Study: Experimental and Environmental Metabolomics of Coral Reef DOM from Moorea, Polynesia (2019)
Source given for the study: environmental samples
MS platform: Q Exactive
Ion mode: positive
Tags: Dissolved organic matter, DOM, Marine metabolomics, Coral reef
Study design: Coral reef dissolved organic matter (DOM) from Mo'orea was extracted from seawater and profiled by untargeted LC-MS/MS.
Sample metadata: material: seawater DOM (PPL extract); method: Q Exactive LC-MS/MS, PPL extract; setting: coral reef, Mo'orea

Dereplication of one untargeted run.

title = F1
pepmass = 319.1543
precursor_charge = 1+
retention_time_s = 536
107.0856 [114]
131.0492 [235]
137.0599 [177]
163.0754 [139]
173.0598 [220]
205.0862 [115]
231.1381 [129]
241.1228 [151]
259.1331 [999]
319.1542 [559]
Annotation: Ion formula C18H23O5+; adduct and structure open. Estimated probability 0.99.
Fragment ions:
  m/z 107.0856 C8H11+
  m/z 131.0492 C9H7O+ (C9H16O4 lost)
  m/z 137.0599 C8H9O2+ (C10H14O3 lost)
  m/z 163.0754 C10H11O2+ (C8H12O3 lost)
  m/z 173.0598 C11H9O2+ (C7H14O3 lost)
  m/z 205.0862 C12H13O3+ (C6H10O2 lost)
  m/z 231.1381 C15H19O2+ (C3H4O3 lost)
  m/z 241.1228 C16H17O2+ (C2H6O3 lost)
  m/z 259.1331 C16H19O3+ (C2H4O2 lost)
  m/z 319.1542 C18H23O5+ precursor

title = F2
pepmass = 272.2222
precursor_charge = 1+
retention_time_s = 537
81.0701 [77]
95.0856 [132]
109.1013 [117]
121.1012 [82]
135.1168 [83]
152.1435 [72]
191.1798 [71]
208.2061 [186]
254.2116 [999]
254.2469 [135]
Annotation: Ion C15H30NO3+, likely [M+H]+ of C15H29NO3; structure open. Estimated probability 0.98.
Candidates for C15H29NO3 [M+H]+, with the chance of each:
  15-amino-15-oxopentadecanoic acid, NC(=O)CCCCCCCCCCCCCC(=O)O (in silico), p=0.16
  other, p=0.84
Fragment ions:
  m/z 81.0701 C6H9+ (C9H21NO3 lost)
  m/z 95.0856 C7H11+ (C8H19NO3 lost)
  m/z 109.1013 C8H13+ (C7H17NO3 lost)
  m/z 121.1012 C9H13+ (C6H17NO3 lost)
  m/z 135.1168 C10H15+ (C5H15NO3 lost)
  m/z 152.1435 C10H18N+ (C5H12O3 lost)
  m/z 191.1798 C14H23+ (CH7NO3 lost)
  m/z 208.2061 C14H26N+ (CH2O2 + H2O lost)
  m/z 254.2116 C15H28NO2+ (H2O lost)

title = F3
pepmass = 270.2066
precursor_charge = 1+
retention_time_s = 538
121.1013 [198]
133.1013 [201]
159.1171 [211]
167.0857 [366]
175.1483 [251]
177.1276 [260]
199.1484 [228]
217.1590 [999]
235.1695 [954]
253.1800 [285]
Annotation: Ion C15H28NO3+, likely [M+NH4]+ of C15H24O3; structure open. Estimated probability 1.00.
Fragment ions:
  m/z 121.1013 C9H13+ (C6H15NO3 lost)
  m/z 133.1013 C10H13+ (C5H15NO3 lost)
  m/z 159.1171 C12H15+ (C3H13NO3 lost)
  m/z 175.1483 C13H19+ (C2H9NO3 lost)
  m/z 177.1276 C12H17O+ (C3H11NO2 lost)
  m/z 199.1484 C15H19+ (H9NO3 lost)
  m/z 217.1590 C15H21O+ (2 H2O + NH3 lost)
  m/z 235.1695 C15H23O2+ (H2O + NH3 lost)
  m/z 253.1800 C15H25O3+ (NH3 lost)

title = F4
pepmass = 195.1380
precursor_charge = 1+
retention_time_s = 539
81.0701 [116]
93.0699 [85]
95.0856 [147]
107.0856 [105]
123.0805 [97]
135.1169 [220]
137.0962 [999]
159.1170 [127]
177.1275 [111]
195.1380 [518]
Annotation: Ion formula C12H19O2+; adduct and structure open. Estimated probability 1.00.
Fragment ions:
  m/z 81.0701 C6H9+ (C6H10O2 lost)
  m/z 93.0699 C7H9+ (C5H10O2 lost)
  m/z 95.0856 C7H11+ (C5H8O2 lost)
  m/z 107.0856 C8H11+ (C4H8O2 lost)
  m/z 123.0805 C8H11O+ (C4H8O lost)
  m/z 135.1169 C10H15+ (C2H4O2 lost)
  m/z 137.0962 C9H13O+ (C3H6O lost)
  m/z 159.1170 C12H15+ (2 H2O lost)
  m/z 177.1275 C12H17O+ (H2O lost)
  m/z 195.1380 C12H19O2+ precursor

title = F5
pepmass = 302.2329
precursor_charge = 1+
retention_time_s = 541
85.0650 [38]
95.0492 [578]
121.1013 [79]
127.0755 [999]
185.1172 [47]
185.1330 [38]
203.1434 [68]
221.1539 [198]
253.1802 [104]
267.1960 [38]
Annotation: Ion formula C16H32NO4+; adduct and structure open. Estimated probability 0.99.
Fragment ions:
  m/z 95.0492 C6H7O+
  m/z 121.1013 C9H13+ (C7H19NO4 lost)
  m/z 127.0755 C7H11O2+ (C9H21NO2 lost)
  m/z 185.1172 C10H17O3+ (C6H15NO lost)
  m/z 203.1434 C14H19O+ (C2H13NO3 lost)
  m/z 221.1539 C14H21O2+ (C2H11NO2 lost)
  m/z 253.1802 C15H25O3+ (CH7NO lost)

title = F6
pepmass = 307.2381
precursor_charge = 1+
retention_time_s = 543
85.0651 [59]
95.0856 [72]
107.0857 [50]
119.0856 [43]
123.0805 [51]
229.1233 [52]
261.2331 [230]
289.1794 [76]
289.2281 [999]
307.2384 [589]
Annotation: Ion C18H31N2O2+, likely [M+H]+ of C18H30N2O2; structure open. Estimated probability 0.71.
Fragment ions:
  m/z 85.0651 C5H9O+
  m/z 95.0856 C7H11+
  m/z 107.0857 C8H11+
  m/z 119.0856 C9H11+ (C9H20N2O2 lost)
  m/z 123.0805 C8H11O+ (C10H20N2O lost)
  m/z 261.2331 C17H29N2+ (CH2O2 lost)
  m/z 289.2281 C18H29N2O+ (H2O lost)
  m/z 307.2384 C18H31N2O2+ precursor

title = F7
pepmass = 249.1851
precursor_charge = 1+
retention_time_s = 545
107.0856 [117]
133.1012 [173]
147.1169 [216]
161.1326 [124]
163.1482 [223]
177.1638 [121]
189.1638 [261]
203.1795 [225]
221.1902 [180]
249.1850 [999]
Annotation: Ion formula C16H25O2+; adduct and structure open. Estimated probability 1.00.
Fragment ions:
  m/z 107.0856 C8H11+ (C8H14O2 lost)
  m/z 133.1012 C10H13+ (C6H12O2 lost)
  m/z 147.1169 C11H15+ (C5H10O2 lost)
  m/z 161.1326 C12H17+ (C4H8O2 lost)
  m/z 163.1482 C12H19+ (C4H6O2 lost)
  m/z 177.1638 C13H21+ (C3H4O2 lost)
  m/z 189.1638 C14H21+ (C2H4O2 lost)
  m/z 203.1795 C15H23+ (CH2O2 lost)
  m/z 221.1902 C15H25O+ (CO lost)
  m/z 249.1850 C16H25O2+ precursor

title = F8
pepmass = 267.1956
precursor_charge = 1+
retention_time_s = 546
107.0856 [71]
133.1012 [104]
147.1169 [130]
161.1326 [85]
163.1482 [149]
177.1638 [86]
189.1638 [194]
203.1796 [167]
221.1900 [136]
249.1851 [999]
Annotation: Ion C16H27O3+, likely [M+H]+ of C16H26O3; structure open. Estimated probability 0.96.
Fragment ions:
  m/z 107.0856 C8H11+ (C8H16O3 lost)
  m/z 133.1012 C10H13+ (C6H14O3 lost)
  m/z 147.1169 C11H15+ (C5H12O3 lost)
  m/z 161.1326 C12H17+ (C4H10O3 lost)
  m/z 163.1482 C12H19+ (C4H8O3 lost)
  m/z 177.1638 C13H21+ (C3H6O3 lost)
  m/z 189.1638 C14H21+ (C2H6O3 lost)
  m/z 203.1796 C15H23+ (CH2O2 + H2O lost)
  m/z 221.1900 C15H25O+ (CH2O2 lost)
  m/z 249.1851 C16H25O2+ (H2O lost)

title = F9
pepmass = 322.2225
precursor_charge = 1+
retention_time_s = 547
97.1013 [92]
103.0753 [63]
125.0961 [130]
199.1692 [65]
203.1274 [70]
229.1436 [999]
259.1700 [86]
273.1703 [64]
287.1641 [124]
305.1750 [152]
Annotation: Ion C15H32NO6+, likely [M+NH4]+ of C15H28O6; structure open. Estimated probability 0.96.
Candidates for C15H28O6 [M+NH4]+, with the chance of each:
  bis(2-methoxyethyl) nonanedioate, COCCOC(=O)CCCCCCCC(=O)OCCOC, p=0.09
  COCCOCCOC(=O)CCCCCCCCC(=O)O (in silico), p=0.06
  COCCOCCOC(=O)CCCCCCCC(=O)OC (in silico), p=0.04
  other, p=0.81
Fragment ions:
  m/z 97.1013 C7H13+
  m/z 103.0753 C5H11O2+
  m/z 125.0961 C8H13O+ (C7H19NO5 lost)
  m/z 199.1692 C12H23O2+ (C3H9NO4 lost)
  m/z 203.1274 C10H19O4+ (C5H13NO2 lost)
  m/z 229.1436 C12H21O4+ (C3H11NO2 lost)
  m/z 273.1703 C14H25O5+ (CH7NO lost)

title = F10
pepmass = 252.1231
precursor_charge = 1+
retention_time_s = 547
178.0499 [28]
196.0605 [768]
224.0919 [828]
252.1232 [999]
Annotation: Ion formula C13H18NO4+; adduct and structure open. Estimated probability 1.00.
Fragment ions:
  m/z 196.0605 C9H10NO4+ (C4H8 lost)
  m/z 224.0919 C11H14NO4+ (C2H4 lost)
  m/z 252.1232 C13H18NO4+ precursor

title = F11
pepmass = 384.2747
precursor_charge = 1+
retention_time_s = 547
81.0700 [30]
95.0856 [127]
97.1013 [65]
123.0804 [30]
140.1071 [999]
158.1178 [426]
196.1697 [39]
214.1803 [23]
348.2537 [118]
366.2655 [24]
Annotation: Ion C21H38NO5+, likely [M+H]+ of C21H37NO5; structure open. Estimated probability 0.98.
Candidates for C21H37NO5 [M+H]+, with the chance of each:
  O=C(O)CCCCCCCCCCCC(=O)NCC1CCC(C(=O)O)CC1 (in silico), p=0.12
  other, p=0.88
Fragment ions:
  m/z 95.0856 C7H11+
  m/z 97.1013 C7H13+
  m/z 140.1071 C8H14NO+
  m/z 158.1178 C8H16NO2+
  m/z 348.2537 C21H34NO3+ (2 H2O lost)

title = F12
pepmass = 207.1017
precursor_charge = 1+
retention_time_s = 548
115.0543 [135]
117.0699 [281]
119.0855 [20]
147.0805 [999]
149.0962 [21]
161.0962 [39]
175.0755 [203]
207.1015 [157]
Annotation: Ion formula C12H15O3+; adduct and structure open. Estimated probability 1.00.
Fragment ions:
  m/z 115.0543 C9H7+ (C3H8O3 lost)
  m/z 117.0699 C9H9+ (C3H6O3 lost)
  m/z 147.0805 C10H11O+ (C2H4O2 lost)
  m/z 175.0755 C11H11O2+ (CH4O lost)
  m/z 207.1015 C12H15O3+ precursor

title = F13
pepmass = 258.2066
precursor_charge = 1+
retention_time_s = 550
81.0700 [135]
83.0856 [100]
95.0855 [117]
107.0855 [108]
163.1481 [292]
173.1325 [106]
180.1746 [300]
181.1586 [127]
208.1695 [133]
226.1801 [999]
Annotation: Ion formula C14H28NO3+; adduct and structure open. Estimated probability 1.00.
Fragment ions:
  m/z 81.0700 C6H9+ (C8H19NO3 lost)
  m/z 83.0856 C6H11+ (C8H17NO3 lost)
  m/z 95.0855 C7H11+ (C7H17NO3 lost)
  m/z 107.0855 C8H11+ (C6H17NO3 lost)
  m/z 163.1481 C12H19+ (C2H9NO3 lost)
  m/z 173.1325 C13H17+ (CH11NO3 lost)
  m/z 180.1746 C12H22N+ (C2H6O3 lost)
  m/z 181.1586 C12H21O+ (C2H7NO2 lost)
  m/z 208.1695 C13H22NO+ (CH6O2 lost)
  m/z 226.1801 C13H24NO2+ (CH4O lost)

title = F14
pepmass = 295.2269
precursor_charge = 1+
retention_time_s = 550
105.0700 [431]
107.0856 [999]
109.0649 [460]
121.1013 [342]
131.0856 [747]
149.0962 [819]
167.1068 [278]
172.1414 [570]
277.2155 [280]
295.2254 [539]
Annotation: Ion formula C18H31O3+; adduct and structure open. Estimated probability 1.00.
Fragment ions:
  m/z 105.0700 C8H9+ (C10H22O3 lost)
  m/z 107.0856 C8H11+ (C10H20O3 lost)
  m/z 109.0649 C7H9O+ (C11H22O2 lost)
  m/z 121.1013 C9H13+ (C9H18O3 lost)
  m/z 131.0856 C10H11+ (C8H20O3 lost)
  m/z 149.0962 C10H13O+ (C8H18O2 lost)
  m/z 167.1068 C10H15O2+ (C8H16O lost)
  m/z 277.2155 C18H29O2+ (H2O lost)
  m/z 295.2254 C18H31O3+ precursor

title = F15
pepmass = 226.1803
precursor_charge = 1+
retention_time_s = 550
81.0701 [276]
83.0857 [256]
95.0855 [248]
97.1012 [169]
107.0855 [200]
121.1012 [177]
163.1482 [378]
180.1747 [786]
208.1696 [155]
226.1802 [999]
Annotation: Level 3: related to the [M+H-H2O]+ ion of Brassylic acid, O=C(O)CCCCCCCCCCCC(=O)O, with +HN -O (-0.9840 Da). Ion formula C13H24NO2+. Likely change: O replaced by NH (such as acid to amide). The scaffold is a hypothesis. Co-elutes with F13, which gives this ion as a fragment: possibly formed in the source.
Fragment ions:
  m/z 81.0701 C6H9+ (C7H15NO2 lost)
  m/z 83.0857 C6H11+ (C7H13NO2 lost)
  m/z 95.0855 C7H11+ (C6H13NO2 lost)
  m/z 97.1012 C7H13+ (C6H11NO2 lost)
  m/z 107.0855 C8H11+ (C5H13NO2 lost)
  m/z 121.1012 C9H13+ (C4H11NO2 lost)
  m/z 163.1482 C12H19+ (CH5NO2 lost)
  m/z 180.1747 C12H22N+ (CH2O2 lost)
  m/z 208.1696 C13H22NO+ (H2O lost)
  m/z 226.1802 C13H24NO2+ precursor

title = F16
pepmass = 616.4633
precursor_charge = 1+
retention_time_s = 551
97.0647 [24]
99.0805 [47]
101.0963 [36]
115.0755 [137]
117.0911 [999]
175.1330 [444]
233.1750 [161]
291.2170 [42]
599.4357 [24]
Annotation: [M+NH4]+ of C30H62O11: PPG (10), CC(O)COC(C)COC(C)COC(C)COC(C)COC(C)COC(C)COC(C)COC(C)COC(C)CO, or an isomer much like it. Estimated probability 0.95.
Candidates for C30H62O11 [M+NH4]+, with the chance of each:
  PPG (10), CC(O)COC(C)COC(C)COC(C)COC(C)COC(C)COC(C)COC(C)COC(C)COC(C)CO, p=0.48
  CC(O)COC(C)COC(C)COC(C)COC(C)COCC(C)OCC(C)OCC(C)OCC(C)OCC(C)O, p=0.10
  other, p=0.42
Fragment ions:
  m/z 99.0805 C6H11O+
  m/z 115.0755 C6H11O2+
  m/z 117.0911 C6H13O2+
  m/z 175.1330 C9H19O3+
  m/z 233.1750 C12H25O4+
  m/z 291.2170 C15H31O5+

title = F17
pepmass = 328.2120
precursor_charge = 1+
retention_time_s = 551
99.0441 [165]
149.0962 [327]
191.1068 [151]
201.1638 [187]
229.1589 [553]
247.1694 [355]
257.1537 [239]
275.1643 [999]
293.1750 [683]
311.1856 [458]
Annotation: Ion formula C17H30NO5+; adduct and structure open. Estimated probability 1.00.
Fragment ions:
  m/z 99.0441 C5H7O2+
  m/z 149.0962 C10H13O+ (C7H17NO4 lost)
  m/z 201.1638 C15H21+ (C2H9NO5 lost)
  m/z 229.1589 C16H21O+ (CH9NO4 lost)
  m/z 247.1694 C16H23O2+ (CH7NO3 lost)
  m/z 257.1537 C17H21O2+ (H9NO3 lost)
  m/z 275.1643 C17H23O3+ (2 H2O + NH3 lost)
  m/z 293.1750 C17H25O4+ (H2O + NH3 lost)
  m/z 311.1856 C17H27O5+ (NH3 lost)

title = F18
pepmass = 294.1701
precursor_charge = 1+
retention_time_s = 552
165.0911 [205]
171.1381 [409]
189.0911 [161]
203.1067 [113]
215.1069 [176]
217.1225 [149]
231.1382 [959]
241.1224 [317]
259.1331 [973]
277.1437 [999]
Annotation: Ion C16H24NO4+, likely [M+NH4]+ of C16H20O4; structure open. Estimated probability 0.98.
Candidates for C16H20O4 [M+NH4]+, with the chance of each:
  CC1=C(C)C(=O)C(CCC2(C)CCC(=O)O2)=C(C)C1=O, p=0.24
  CC(=CCC1=C(C)C(=O)C(C)=C(C)C1=O)CCC(=O)O, p=0.16
  other, p=0.60
Fragment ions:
  m/z 165.0911 C10H13O2+ (C6H11NO2 lost)
  m/z 171.1381 C10H19O2+ (C6H5NO2 lost)
  m/z 189.0911 C12H13O2+ (C4H11NO2 lost)
  m/z 203.1067 C13H15O2+ (C3H9NO2 lost)
  m/z 215.1069 C14H15O2+ (C2H9NO2 lost)
  m/z 217.1225 C14H17O2+ (C2H7NO2 lost)
  m/z 231.1382 C15H19O2+ (CH5NO2 lost)
  m/z 241.1224 C16H17O2+ (2 H2O + NH3 lost)
  m/z 259.1331 C16H19O3+ (H2O + NH3 lost)
  m/z 277.1437 C16H21O4+ (NH3 lost)

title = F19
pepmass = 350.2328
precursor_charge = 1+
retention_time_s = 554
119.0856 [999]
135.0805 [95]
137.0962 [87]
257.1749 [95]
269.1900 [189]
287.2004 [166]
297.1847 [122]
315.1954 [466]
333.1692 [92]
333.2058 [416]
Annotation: Ion C20H32NO4+, likely [M+NH4]+ of C20H28O4; structure open. Estimated probability 0.98.
Fragment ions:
  m/z 119.0856 C9H11+
  m/z 135.0805 C9H11O+
  m/z 137.0962 C9H13O+
  m/z 257.1749 C14H25O4+ (C6H7N lost)
  m/z 269.1900 C19H25O+ (CH7NO3 lost)
  m/z 287.2004 C19H27O2+ (CH5NO2 lost)
  m/z 297.1847 C20H25O2+ (2 H2O + NH3 lost)
  m/z 315.1954 C20H27O3+ (H2O + NH3 lost)
  m/z 333.2058 C20H29O4+ (NH3 lost)

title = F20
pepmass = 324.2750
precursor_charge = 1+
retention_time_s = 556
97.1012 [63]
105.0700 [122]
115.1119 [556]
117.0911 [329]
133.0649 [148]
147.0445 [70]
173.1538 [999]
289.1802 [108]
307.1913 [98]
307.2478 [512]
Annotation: Ion C16H38NO5+, likely [M+NH4]+ of C16H34O5; structure open. Estimated probability 0.95.
Candidates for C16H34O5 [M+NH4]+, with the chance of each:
  CCCCOCC(C)OCC(C)OCC(C)OCC(C)O, p=0.45
  3-[3-[3-(3-butoxypropoxy)propoxy]propoxy]propan-1-ol, CCCCOCCCOCCCOCCCOCCCO, p=0.16
  2-[2-[2-(2-butoxypropoxy)propoxy]propoxy]propan-1-ol, CCCCOC(C)COC(C)COC(C)COC(C)CO, p=0.04
  other, p=0.35
Fragment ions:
  m/z 97.1012 C7H13+
  m/z 105.0700 C8H9+
  m/z 115.1119 C7H15O+
  m/z 117.0911 C6H13O2+
  m/z 173.1538 C10H21O2+ (C6H17NO3 lost)
  m/z 307.2478 C16H35O5+ (NH3 lost)

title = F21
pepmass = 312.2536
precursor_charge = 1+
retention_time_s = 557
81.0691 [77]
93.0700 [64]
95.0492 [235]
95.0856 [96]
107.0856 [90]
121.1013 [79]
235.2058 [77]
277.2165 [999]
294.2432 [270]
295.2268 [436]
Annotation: Ion formula C18H34NO3+; adduct and structure open. Estimated probability 1.00.
Fragment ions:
  m/z 81.0691 C6H9+
  m/z 93.0700 C7H9+
  m/z 95.0492 C6H7O+
  m/z 95.0856 C7H11+
  m/z 107.0856 C8H11+
  m/z 121.1013 C9H13+ (C9H21NO3 lost)
  m/z 235.2058 C16H27O+ (C2H7NO2 lost)
  m/z 277.2165 C18H29O2+ (H2O + NH3 lost)
  m/z 294.2432 C18H32NO2+ (H2O lost)
  m/z 295.2268 C18H31O3+ (NH3 lost)

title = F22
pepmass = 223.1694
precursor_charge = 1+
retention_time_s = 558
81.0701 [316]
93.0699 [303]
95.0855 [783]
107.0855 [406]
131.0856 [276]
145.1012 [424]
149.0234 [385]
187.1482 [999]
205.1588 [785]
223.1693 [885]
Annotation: Level 3: related to the [M+H-H2O]+ ion of 5-hydroxyculmorin, CC1(C)C(O)CCC2(C)C3C(O)CC2(C)C(O)C31, with -CH2 (-14.0157 Da). Ion formula C14H23O2+. Treat the relationship as a lead only.
Fragment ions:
  m/z 81.0701 C6H9+ (C8H14O2 lost)
  m/z 93.0699 C7H9+ (C7H14O2 lost)
  m/z 95.0855 C7H11+ (C7H12O2 lost)
  m/z 107.0855 C8H11+ (C6H12O2 lost)
  m/z 145.1012 C11H13+ (C3H10O2 lost)
  m/z 187.1482 C14H19+ (2 H2O lost)
  m/z 205.1588 C14H21O+ (H2O lost)
  m/z 223.1693 C14H23O2+ precursor

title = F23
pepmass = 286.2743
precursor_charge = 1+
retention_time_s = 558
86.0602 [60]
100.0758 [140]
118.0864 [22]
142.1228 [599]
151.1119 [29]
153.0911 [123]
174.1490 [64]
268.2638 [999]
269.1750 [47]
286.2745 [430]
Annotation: Ion C17H36NO2+, likely [M+H]+ of C17H35NO2; structure open. Estimated probability 0.85.
Fragment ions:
  m/z 86.0602 C4H8NO+
  m/z 100.0758 C5H10NO+ (C12H26O lost)
  m/z 142.1228 C8H16NO+ (C9H20O lost)
  m/z 174.1490 C9H20NO2+ (C8H16 lost)
  m/z 268.2638 C17H34NO+ (H2O lost)
  m/z 286.2745 C17H36NO2+ precursor

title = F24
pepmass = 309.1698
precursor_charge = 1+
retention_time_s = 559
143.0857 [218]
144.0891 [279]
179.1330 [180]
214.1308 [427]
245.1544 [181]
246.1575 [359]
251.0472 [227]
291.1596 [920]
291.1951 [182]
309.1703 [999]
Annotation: Ion formula C17H25O5+; adduct and structure open. Estimated probability 0.99.
Fragment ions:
  m/z 143.0857 C11H11+ (C6H14O5 lost)
  m/z 245.1544 C16H21O2+ (CH2O2 + H2O lost)
  m/z 291.1596 C17H23O4+ (H2O lost)
  m/z 309.1703 C17H25O5+ precursor

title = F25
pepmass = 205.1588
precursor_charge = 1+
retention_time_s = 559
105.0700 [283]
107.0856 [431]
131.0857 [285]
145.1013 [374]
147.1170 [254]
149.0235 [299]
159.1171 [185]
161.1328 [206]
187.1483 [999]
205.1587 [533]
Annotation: Ion formula C14H21O+; adduct and structure open. Estimated probability 1.00. May be an in-source fragment of F22.
Fragment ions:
  m/z 105.0700 C8H9+ (C6H12O lost)
  m/z 107.0856 C8H11+ (C6H10O lost)
  m/z 131.0857 C10H11+ (C4H10O lost)
  m/z 145.1013 C11H13+ (C3H8O lost)
  m/z 147.1170 C11H15+ (C3H6O lost)
  m/z 159.1171 C12H15+ (C2H6O lost)
  m/z 161.1328 C12H17+ (C2H4O lost)
  m/z 187.1483 C14H19+ (H2O lost)
  m/z 205.1587 C14H21O+ precursor

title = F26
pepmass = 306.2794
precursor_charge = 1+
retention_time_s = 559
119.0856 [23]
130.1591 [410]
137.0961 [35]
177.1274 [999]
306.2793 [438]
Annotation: Ion C20H36NO+, likely [M+H]+ of C20H35NO; structure open. Estimated probability 0.78.
Candidates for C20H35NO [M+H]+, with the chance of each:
  2-tert-butyl-6-[(dibutylamino)methyl]-4-methylphenol, CCCCN(CCCC)Cc1cc(C)cc(C(C)(C)C)c1O, p=0.34
  2-tert-butyl-4-[(dibutylamino)methyl]-6-methylphenol, CCCCN(CCCC)Cc1cc(C)c(O)c(C(C)(C)C)c1, p=0.04
  other, p=0.62
Fragment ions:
  m/z 130.1591 C8H20N+ (C12H16O lost)
  m/z 177.1274 C12H17O+ (C8H19N lost)
  m/z 306.2793 C20H36NO+ precursor

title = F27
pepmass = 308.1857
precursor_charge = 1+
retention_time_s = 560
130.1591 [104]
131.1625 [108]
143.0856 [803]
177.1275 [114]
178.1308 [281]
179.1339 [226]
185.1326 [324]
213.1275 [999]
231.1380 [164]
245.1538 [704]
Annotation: Ion C17H26NO4+, likely [M+NH4]+ of C17H22O4; structure open. Estimated probability 0.99.
Fragment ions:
  m/z 143.0856 C11H11+ (C6H15NO4 lost)
  m/z 177.1275 C12H17O+ (C5H9NO3 lost)
  m/z 185.1326 C14H17+ (C3H9NO4 lost)
  m/z 213.1275 C15H17O+ (C2H9NO3 lost)
  m/z 231.1380 C15H19O2+ (C2H7NO2 lost)
  m/z 245.1538 C16H21O2+ (CH5NO2 lost)

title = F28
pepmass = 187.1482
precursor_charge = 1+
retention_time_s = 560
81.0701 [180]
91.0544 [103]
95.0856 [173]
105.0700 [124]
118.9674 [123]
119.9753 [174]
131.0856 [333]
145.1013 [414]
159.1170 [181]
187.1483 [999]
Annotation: Ion formula C14H19+; adduct and structure open. Estimated probability 1.00.
Fragment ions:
  m/z 81.0701 C6H9+ (C8H10 lost)
  m/z 91.0544 C7H7+ (C7H12 lost)
  m/z 95.0856 C7H11+ (C7H8 lost)
  m/z 105.0700 C8H9+ (C6H10 lost)
  m/z 131.0856 C10H11+ (C4H8 lost)
  m/z 145.1013 C11H13+ (C3H6 lost)
  m/z 159.1170 C12H15+ (C2H4 lost)
  m/z 187.1483 C14H19+ precursor

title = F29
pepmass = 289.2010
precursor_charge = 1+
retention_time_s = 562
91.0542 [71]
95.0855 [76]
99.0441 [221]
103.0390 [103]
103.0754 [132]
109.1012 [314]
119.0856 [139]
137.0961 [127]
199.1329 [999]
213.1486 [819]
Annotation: Ion C15H29O5+, likely [M+H]+ of C15H28O5; structure open. Estimated probability 0.94.
Fragment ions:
  m/z 91.0542 C7H7+ (C8H22O5 lost)
  m/z 95.0855 C7H11+ (C8H18O5 lost)
  m/z 99.0441 C5H7O2+ (C10H22O3 lost)
  m/z 103.0390 C4H7O3+ (C11H22O2 lost)
  m/z 103.0754 C5H11O2+ (C10H18O3 lost)
  m/z 109.1012 C8H13+ (C7H16O5 lost)
  m/z 119.0856 C9H11+ (C6H18O5 lost)
  m/z 137.0961 C9H13O+ (C6H16O4 lost)
  m/z 199.1329 C11H19O3+ (C4H10O2 lost)
  m/z 213.1486 C12H21O3+ (C3H8O2 lost)

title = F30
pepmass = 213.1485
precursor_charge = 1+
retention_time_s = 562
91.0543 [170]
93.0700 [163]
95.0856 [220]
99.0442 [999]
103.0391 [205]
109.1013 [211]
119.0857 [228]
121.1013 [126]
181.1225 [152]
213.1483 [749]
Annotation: Ion formula C12H21O3+; adduct and structure open. Estimated probability 1.00.
Fragment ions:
  m/z 91.0543 C7H7+ (C5H14O3 lost)
  m/z 93.0700 C7H9+ (C5H12O3 lost)
  m/z 95.0856 C7H11+ (C5H10O3 lost)
  m/z 99.0442 C5H7O2+ (C7H14O lost)
  m/z 103.0391 C4H7O3+ (C8H14 lost)
  m/z 109.1013 C8H13+ (C4H8O3 lost)
  m/z 119.0857 C9H11+ (C3H10O3 lost)
  m/z 121.1013 C9H13+ (C3H8O3 lost)
  m/z 181.1225 C11H17O2+ (CH4O lost)
  m/z 213.1483 C12H21O3+ precursor
